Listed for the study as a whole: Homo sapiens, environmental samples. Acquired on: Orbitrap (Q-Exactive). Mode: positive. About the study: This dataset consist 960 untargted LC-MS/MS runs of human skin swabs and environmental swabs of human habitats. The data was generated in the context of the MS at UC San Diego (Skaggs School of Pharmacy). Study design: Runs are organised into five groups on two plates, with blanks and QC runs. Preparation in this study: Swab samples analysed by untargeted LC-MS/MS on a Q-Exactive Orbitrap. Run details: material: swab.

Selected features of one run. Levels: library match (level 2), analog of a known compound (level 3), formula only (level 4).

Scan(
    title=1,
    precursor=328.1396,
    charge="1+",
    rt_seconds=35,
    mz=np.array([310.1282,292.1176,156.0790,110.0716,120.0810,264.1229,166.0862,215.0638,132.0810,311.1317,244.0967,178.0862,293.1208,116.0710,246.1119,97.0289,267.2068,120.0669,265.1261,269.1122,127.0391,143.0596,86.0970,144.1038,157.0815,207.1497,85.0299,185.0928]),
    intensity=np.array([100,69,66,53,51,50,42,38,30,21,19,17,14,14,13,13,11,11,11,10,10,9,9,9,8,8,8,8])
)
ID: C15H22NO7+; most likely C15H21NO7 as [M+H]+. No structure assigned.
Fragment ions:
310.1282 C15H20NO6+ (H2O lost)
292.1176 C15H18NO5+ (2 H2O lost)
264.1229 C14H18NO4+ (CH2O2 + H2O lost)
246.1119 C14H16NO3+ (CH6O4 lost)
244.0967 C14H14NO3+ (CH8O4 lost)
178.0862 C10H12NO2+
166.0862 C9H12NO2+
132.0810 C9H10N+
127.0391 C6H7O3+
120.0810 C8H10N+
116.0710 C5H10NO2+
97.0289 C5H5O2+
86.0970 C5H12N+

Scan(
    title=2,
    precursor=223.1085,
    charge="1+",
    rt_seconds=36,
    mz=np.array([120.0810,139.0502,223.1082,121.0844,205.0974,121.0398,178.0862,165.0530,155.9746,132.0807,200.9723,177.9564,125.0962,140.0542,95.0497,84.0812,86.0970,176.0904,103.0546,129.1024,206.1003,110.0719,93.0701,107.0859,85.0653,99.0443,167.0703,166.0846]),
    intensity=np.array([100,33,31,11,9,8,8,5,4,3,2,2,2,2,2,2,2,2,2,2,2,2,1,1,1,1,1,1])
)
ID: C11H15N2O3+; most likely C11H14N2O3 as [M+H]+. No structure assigned. Class: Carboxylic acids and derivatives.
Fragment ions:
223.1082 C11H15N2O3+ precursor
205.0974 C11H13N2O2+ (H2O lost)
178.0862 C10H12NO2+ (CH3NO lost)
139.0502 C6H7N2O2+ (C5H8O lost)
121.0398 C6H5N2O+
120.0810 C8H10N+
Candidates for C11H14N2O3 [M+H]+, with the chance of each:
0.25 Glycyl-phenylalanine, NCC(=O)NC(Cc1ccccc1)C(=O)O
0.03 2-(pentanoylamino)pyridine-3-carboxylic acid, CCCCC(=O)Nc1ncccc1C(=O)O
0.72 not listed

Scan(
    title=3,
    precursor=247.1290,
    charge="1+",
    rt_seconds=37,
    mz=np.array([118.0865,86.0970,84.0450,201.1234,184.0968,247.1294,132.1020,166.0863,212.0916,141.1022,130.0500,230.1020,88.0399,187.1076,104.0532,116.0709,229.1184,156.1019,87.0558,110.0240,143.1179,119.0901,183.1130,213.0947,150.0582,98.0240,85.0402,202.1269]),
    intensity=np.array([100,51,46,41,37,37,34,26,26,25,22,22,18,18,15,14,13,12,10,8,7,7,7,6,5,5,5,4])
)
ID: C10H19N2O5+; most likely C10H18N2O5 as [M+H]+. No structure assigned. Class: Carboxylic acids and derivatives.
Fragment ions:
247.1294 C10H19N2O5+ precursor
230.1020 C10H16NO5+ (NH3 lost)
229.1184 C10H17N2O4+ (H2O lost)
212.0916 C10H14NO4+ (H2O + NH3 lost)
201.1234 C9H17N2O3+ (CH2O2 lost)
187.1076 C8H15N2O3+ (C2H4O2 lost)
184.0968 C9H14NO3+ (CH5NO2 lost)
183.1130 C9H15N2O2+ (CH2O2 + H2O lost)
166.0863 C9H12NO2+ (CH7NO3 lost)
156.1019 C8H14NO2+ (C2H5NO3 lost)
143.1179 C7H15N2O+
141.1022 C7H13N2O+
132.1020 C6H14NO2+
130.0500 C5H8NO3+
118.0865 C5H12NO2+
116.0709 C5H10NO2+
110.0240 C5H4NO2+
98.0240 C4H4NO2+
88.0399 C3H6NO2+
87.0558 C3H7N2O+
86.0970 C5H12N+
85.0402 C3H5N2O+
84.0450 C4H6NO+
Candidates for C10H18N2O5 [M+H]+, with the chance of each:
0.11 gamma-glutamylvaline, CC(C)C(NC(=O)CCC(N)C(=O)O)C(=O)O
0.89 not listed

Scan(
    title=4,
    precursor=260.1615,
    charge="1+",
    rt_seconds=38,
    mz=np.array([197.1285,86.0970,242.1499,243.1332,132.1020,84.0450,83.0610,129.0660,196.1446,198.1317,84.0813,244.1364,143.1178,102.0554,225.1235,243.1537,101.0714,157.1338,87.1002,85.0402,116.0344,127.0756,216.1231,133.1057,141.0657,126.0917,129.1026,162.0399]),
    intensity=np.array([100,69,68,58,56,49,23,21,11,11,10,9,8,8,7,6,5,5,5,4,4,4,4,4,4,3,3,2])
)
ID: C11H22N3O4+; most likely C11H21N3O4 as [M+H]+. No structure assigned. Class: Carboxylic acids and derivatives.
Fragment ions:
243.1332 C11H19N2O4+ (NH3 lost)
242.1499 C11H20N3O3+ (H2O lost)
225.1235 C11H17N2O3+ (H2O + NH3 lost)
216.1231 C10H18NO4+ (CH4N2 lost)
197.1285 C10H17N2O2+ (CH5NO2 lost)
196.1446 C10H18N3O+ (CH2O2 + H2O lost)
157.1338 C8H17N2O+
143.1178 C7H15N2O+
132.1020 C6H14NO2+
129.0660 C5H9N2O2+
127.0756 C7H11O2+
116.0344 C4H6NO3+
102.0554 C4H8NO2+
101.0714 C4H9N2O+
86.0970 C5H12N+
85.0402 C3H5N2O+
84.0813 C5H10N+
84.0450 C4H6NO+
83.0610 C4H7N2+
Candidates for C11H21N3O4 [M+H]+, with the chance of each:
0.10 Gln-Ile, CCC(C)C(NC(=O)C(N)CCC(N)=O)C(=O)O
0.06 Gln-Leu, CC(C)CC(NC(=O)C(N)CCC(N)=O)C(=O)O
0.84 not listed

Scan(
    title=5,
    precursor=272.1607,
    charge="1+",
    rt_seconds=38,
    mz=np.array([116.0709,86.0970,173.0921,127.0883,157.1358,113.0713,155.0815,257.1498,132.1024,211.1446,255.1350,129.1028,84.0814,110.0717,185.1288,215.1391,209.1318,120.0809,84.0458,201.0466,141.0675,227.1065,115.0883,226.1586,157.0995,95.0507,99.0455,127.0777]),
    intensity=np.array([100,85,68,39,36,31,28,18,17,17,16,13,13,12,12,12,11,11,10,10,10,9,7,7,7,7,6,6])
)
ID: C12H22N3O4+; most likely C12H21N3O4 as [M+H]+. No structure assigned.
Fragment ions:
255.1350 C12H19N2O4+ (NH3 lost)
215.1391 C10H19N2O3+ (C2H3NO lost)
211.1446 C11H19N2O2+ (CH3NO2 lost)
185.1288 C9H17N2O2+ (C3H5NO2 lost)
173.0921 C7H13N2O3+ (C5H9NO lost)
155.0815 C7H11N2O2+
132.1024 C6H14NO2+
129.1028 C6H13N2O+
120.0809 C8H10N+
116.0709 C5H10NO2+
113.0713 C5H9N2O+
110.0717 C5H8N3+
86.0970 C5H12N+
84.0814 C5H10N+

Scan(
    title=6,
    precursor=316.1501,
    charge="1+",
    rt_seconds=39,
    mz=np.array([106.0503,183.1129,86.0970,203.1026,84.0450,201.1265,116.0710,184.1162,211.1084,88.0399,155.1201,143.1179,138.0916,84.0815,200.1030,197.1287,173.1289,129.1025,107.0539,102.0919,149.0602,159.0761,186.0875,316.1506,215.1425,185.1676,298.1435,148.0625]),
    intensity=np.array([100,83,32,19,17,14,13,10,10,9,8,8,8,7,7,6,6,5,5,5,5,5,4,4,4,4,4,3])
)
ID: The ion is C13H22N3O6+.
Fragment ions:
316.1506 C13H22N3O6+ precursor
211.1084 C10H15N2O3+
203.1026 C8H15N2O4+
201.1265 C12H15N3+•
200.1030 C8H14N3O3+
197.1287 C10H17N2O2+
186.0875 C7H12N3O3+
183.1129 C9H15N2O2+
173.1289 C8H17N2O2+
159.0761 C6H11N2O3+
149.0602 C9H9O2+
143.1179 C7H15N2O+
138.0916 C8H12NO+
129.1025 C6H13N2O+
116.0710 C5H10NO2+
106.0503 C3H8NO3+
102.0919 C5H12NO+
88.0399 C3H6NO2+
86.0970 C5H12N+
84.0815 C5H10N+
84.0450 C4H6NO+

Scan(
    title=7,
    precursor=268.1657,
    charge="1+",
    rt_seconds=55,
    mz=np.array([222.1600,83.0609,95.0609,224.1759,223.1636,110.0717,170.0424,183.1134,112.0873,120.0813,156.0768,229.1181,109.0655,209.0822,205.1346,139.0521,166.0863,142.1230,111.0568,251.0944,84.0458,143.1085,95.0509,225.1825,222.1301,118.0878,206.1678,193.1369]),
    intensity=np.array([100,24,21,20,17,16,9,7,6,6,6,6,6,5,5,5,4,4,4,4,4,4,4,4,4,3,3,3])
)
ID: C13H22N3O3+; most likely C13H21N3O3 as [M+H]+. No structure assigned. Class: Carboxylic acids and derivatives.
Fragment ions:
224.1759 C12H22N3O+ (CO2 lost)
222.1600 C12H20N3O+ (CH2O2 lost)
205.1346 C12H17N2O+ (CH5NO2 lost)
183.1134 C9H15N2O2+ (C4H7NO lost)
166.0863 C9H12NO2+
156.0768 C6H10N3O2+
142.1230 C8H16NO+
120.0813 C8H10N+
112.0873 C5H10N3+
110.0717 C5H8N3+
109.0655 C7H9O+
95.0609 C5H7N2+
83.0609 C4H7N2+
Candidates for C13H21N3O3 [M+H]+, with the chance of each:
0.07 2-(heptanoylamino)-3-(1H-imidazol-5-yl)propanoic acid, CCCCCCC(=O)NC(Cc1cnc[nH]1)C(=O)O (in silico)
0.03 His-C7:0, CCCCCCC(=O)NC(Cc1ncc[nH]1)C(=O)O
0.90 not listed

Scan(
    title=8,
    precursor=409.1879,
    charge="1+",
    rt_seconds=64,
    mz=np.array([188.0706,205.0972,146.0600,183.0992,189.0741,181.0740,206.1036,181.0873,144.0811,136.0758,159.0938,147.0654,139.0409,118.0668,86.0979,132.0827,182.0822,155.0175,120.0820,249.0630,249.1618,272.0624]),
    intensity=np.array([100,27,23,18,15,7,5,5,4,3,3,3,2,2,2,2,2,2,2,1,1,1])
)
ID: C11H12N2O2, [2M+H]+: Tryptophan or an isomer (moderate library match). NC(Cc1c[nH]c2ccccc12)C(=O)O.
Fragment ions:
205.0972 C11H13N2O2+
188.0706 C11H10NO2+
146.0600 C9H8NO+
144.0811 C10H10N+
